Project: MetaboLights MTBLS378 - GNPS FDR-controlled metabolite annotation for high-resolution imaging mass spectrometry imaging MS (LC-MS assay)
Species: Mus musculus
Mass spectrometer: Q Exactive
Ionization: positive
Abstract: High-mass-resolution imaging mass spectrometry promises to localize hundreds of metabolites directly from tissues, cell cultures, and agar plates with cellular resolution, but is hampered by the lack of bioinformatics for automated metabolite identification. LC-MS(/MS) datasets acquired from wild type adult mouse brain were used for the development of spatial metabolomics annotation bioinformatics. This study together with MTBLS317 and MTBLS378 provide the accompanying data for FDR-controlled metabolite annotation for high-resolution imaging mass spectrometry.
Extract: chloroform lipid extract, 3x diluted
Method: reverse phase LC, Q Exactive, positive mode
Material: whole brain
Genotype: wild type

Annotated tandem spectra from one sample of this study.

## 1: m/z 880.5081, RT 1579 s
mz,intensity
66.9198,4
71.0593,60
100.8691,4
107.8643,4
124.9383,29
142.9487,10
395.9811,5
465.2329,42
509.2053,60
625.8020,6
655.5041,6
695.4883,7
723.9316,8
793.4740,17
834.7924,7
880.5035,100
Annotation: Unknown.

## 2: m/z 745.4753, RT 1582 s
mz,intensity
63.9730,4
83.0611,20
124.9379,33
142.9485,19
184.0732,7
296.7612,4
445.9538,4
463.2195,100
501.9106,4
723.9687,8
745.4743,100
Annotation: No annotation.

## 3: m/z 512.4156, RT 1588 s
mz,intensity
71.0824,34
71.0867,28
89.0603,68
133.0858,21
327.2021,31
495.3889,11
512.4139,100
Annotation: Not annotated.

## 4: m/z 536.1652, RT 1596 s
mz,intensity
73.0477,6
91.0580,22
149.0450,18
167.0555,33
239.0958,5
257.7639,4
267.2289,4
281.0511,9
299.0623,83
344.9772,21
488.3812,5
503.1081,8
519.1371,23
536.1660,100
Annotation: Unknown.

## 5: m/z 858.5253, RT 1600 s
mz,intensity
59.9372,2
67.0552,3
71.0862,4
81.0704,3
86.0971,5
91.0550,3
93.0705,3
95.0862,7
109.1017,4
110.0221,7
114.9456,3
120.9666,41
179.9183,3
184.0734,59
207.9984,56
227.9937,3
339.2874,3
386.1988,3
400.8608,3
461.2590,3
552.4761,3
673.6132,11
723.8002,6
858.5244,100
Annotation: Ion formula C46H78NNaO10P+; adduct and structure open. Likely class: Glycerophospholipids. Estimated probability 0.93.
Peaks:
- 67.0552: C5H7+
- 71.0862: C5H11+
- 81.0704: C6H9+
- 86.0971: C5H12N+
- 91.0550: C7H7+
- 93.0705: C7H9+
- 95.0862: C7H11+
- 109.1017: C8H13+
- 110.0221: C3H5NNaO2+
- 207.9984: C3H8NNaO6P+
- 339.2874: C19H40NaO3+
- 386.1988: C22H28NO5+
- 858.5244: C46H78NNaO10P+ precursor

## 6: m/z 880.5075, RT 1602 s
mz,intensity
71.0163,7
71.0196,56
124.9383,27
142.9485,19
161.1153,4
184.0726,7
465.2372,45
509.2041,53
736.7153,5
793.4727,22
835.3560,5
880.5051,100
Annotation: No confident match or formula.

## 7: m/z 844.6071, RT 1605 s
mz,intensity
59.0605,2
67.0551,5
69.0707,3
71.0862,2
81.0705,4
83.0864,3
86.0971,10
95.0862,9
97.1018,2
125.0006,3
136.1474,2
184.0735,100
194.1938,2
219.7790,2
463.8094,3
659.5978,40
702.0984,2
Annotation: Level 3: PS 40:2 | C46H86NO10P | [M+H]+. Only the total of carbons and double bonds is known.
Peaks:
- 67.0551: C5H7+
- 95.0862: C7H11+
- 659.5978: C43H79O4+

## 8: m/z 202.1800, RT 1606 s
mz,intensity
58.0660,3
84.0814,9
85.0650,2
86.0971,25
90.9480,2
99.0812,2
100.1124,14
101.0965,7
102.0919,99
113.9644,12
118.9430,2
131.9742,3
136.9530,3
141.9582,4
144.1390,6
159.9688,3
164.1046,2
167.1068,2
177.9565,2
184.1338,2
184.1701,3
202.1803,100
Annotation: Ion formula C11H24NO2+; adduct and structure open. Estimated probability 1.00.
Possible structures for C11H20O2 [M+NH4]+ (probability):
- 0.27 Cyclohexyl isovalerate, CC(C)CC(=O)OC1CCCCC1
- 0.73 none of these
Peaks:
- 84.0814: C5H10N+
- 86.0971: C5H12N+
- 100.1124: C6H14N+
- 101.0965: C6H13O+
- 102.0919: C5H12NO+
- 144.1390: C8H18NO+ (loss of C3H6O)
- 202.1803: C11H24NO2+ precursor

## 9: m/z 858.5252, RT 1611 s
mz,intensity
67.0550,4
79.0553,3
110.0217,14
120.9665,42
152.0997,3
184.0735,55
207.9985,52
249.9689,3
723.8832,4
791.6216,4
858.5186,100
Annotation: Unknown.

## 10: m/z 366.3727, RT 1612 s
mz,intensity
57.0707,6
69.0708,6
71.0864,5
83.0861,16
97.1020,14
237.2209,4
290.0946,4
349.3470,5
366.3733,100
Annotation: Ion formula C24H48NO+; adduct and structure open. Estimated probability 0.99.
Peaks:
- 57.0707: C4H9+
- 69.0708: C5H9+
- 71.0864: C5H11+
- 83.0861: C6H11+
- 97.1020: C7H13+
- 349.3470: C24H45O+ (loss of NH3)
- 366.3733: C24H48NO+ precursor

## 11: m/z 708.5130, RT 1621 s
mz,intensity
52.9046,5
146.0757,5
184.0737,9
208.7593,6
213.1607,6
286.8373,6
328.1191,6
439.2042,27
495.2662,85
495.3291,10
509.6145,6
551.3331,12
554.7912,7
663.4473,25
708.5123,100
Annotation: Not annotated.

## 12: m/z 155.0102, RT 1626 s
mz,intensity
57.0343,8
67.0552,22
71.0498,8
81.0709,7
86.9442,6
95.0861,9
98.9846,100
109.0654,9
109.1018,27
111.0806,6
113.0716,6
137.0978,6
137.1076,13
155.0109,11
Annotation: Ion formula C3H8O5P+; adduct and structure open. Estimated probability 0.99.
Possible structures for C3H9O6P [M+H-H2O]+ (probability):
- 0.30 Glycerol 3-phosphate, O=P(O)(O)OCC(O)CO
- 0.70 none of these
Peaks:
- 57.0343: C3H5O+ (loss of H3PO4)
- 98.9846: H4O4P+ (loss of C3H4O)
- 155.0109: C3H8O5P+ precursor

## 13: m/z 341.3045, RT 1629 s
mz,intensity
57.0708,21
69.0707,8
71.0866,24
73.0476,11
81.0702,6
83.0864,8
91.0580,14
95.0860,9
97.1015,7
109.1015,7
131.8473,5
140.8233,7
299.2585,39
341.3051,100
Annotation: Ion formula C21H41O3+; adduct and structure open. Likely class: Glycerolipids. May be an in-source fragment. Estimated probability 1.00.
Peaks:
- 57.0708: C4H9+
- 69.0707: C5H9+
- 71.0866: C5H11+
- 81.0702: C6H9+
- 83.0864: C6H11+
- 95.0860: C7H11+
- 97.1015: C7H13+
- 109.1015: C8H13+
- 299.2585: C18H35O3+ (loss of C3H6)
- 341.3051: C21H41O3+ precursor

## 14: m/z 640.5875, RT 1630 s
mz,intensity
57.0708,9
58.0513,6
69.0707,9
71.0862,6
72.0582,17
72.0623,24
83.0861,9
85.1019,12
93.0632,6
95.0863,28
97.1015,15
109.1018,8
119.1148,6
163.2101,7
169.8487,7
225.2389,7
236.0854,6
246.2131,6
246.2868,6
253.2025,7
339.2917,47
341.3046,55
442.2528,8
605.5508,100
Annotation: [M+NH4]+ of DG 18:0_18:1, C39H74O5 (rule-based lipid annotation).
Peaks:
- 57.0708: C4H9+
- 69.0707: C5H9+
- 71.0862: C5H11+
- 83.0861: C6H11+
- 85.1019: C6H13+
- 95.0863: C7H11+
- 97.1015: C7H13+
- 109.1018: C8H13+
- 339.2917: C21H39O3+
- 605.5508: C39H73O4+ (loss of H2O + NH3)

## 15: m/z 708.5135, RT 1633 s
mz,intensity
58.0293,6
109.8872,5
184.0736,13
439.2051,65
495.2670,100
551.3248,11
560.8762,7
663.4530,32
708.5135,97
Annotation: Unassigned.

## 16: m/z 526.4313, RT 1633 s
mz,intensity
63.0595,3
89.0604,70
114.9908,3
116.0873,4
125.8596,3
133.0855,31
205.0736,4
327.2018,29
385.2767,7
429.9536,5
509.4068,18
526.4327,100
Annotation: Ion C27H60NO8+, likely [M+NH4]+ of C27H56O8; structure open. Likely class: Organooxygen compounds. Estimated probability 0.94.
Possible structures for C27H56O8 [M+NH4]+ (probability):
- 0.19 CCCCCCCCCCCCCOCCOCCOCCOCCOCCOCCOCCO
- 0.10 CCCCCCCCCCCC(C)OCCOCCOCCOCCOCCOCCOCCO (in silico)
- 0.71 none of these
Peaks:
- 327.2018: C14H31O8+
- 509.4068: C27H57O8+ (loss of NH3)
- 526.4327: C27H60NO8+ precursor

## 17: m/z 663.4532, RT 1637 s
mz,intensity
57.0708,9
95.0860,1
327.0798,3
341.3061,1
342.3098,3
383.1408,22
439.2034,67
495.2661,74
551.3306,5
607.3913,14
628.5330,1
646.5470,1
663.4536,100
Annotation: Unknown.

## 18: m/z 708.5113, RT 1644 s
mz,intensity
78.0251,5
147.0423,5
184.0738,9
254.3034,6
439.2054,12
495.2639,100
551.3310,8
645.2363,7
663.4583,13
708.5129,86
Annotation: No confident match or formula.
